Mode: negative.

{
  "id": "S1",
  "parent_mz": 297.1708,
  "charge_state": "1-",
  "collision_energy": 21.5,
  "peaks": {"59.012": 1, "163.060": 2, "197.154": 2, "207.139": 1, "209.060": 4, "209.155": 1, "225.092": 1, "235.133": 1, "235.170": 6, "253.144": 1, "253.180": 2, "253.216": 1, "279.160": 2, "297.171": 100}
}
Likely formula C16H26O5 ([M-H]-, ion C16H25O5-). Confidence 0.91. It comes off at 1.1 min.
Annotated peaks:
297.171 C16H25O5- precursor
279.160 C16H23O4- (loss of H2O)
253.180 C15H25O3- (loss of CO2)
253.144 C14H21O4- (loss of C2H4O)
235.170 C15H23O2- (loss of CH2O3)
235.133 C14H19O3- (loss of C2H6O2)
209.155 C13H21O2- (loss of C3H4O3)
207.139 C13H19O2- (loss of C3H6O3)
197.154 C12H21O2-
163.060 C6H11O5-

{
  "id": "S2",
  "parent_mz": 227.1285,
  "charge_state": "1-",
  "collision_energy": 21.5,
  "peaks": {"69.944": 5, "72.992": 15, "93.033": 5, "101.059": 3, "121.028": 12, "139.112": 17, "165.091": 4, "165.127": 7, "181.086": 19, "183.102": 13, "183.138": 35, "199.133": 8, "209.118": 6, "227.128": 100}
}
Likely formula C12H20O4 ([M-H]-, ion C12H19O4-). Confidence 0.94. It comes off at 1.1 min.
Annotated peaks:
227.128 C12H19O4- precursor
209.118 C12H17O3- (loss of H2O)
199.133 C11H19O3- (loss of CO)
183.138 C11H19O2- (loss of CO2)
183.102 C10H15O3- (loss of C2H4O)
181.086 C10H13O3- (loss of C2H6O)

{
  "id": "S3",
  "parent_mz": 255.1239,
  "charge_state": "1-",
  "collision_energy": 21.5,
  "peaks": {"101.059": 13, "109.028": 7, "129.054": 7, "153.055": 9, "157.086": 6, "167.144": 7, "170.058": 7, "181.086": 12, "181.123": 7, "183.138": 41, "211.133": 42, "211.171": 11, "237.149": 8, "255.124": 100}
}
Ion formula C13H19O5-; adduct and structure open. Confidence 0.97. It comes off at 1.1 min.
Annotated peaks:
255.124 C13H19O5- precursor
211.133 C12H19O3- (loss of CO2)
183.138 C11H19O2- (loss of C2O3)
181.123 C11H17O2- (loss of C2H2O3)
181.086 C10H13O3- (loss of C3H6O2)
170.058 C8H10O4-•
167.144 C11H19O- (loss of C2O4)

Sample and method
Organism: Solanum lycopersicum
Mass spectrometer: Thermo Q Exactive Plus Orbitrap
Preparation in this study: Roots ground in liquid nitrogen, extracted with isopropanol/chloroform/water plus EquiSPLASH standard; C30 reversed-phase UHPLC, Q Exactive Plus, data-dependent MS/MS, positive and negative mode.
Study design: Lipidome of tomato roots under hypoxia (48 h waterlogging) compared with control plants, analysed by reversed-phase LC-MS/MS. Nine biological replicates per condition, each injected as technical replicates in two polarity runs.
Sample: method: C30 reversed phase, negative mode; strain: Moneymaker; treatment: hypoxia (48 h waterlogging); material: roots; extract: isopropanol/chloroform/methanol lipid extraction
Dataset: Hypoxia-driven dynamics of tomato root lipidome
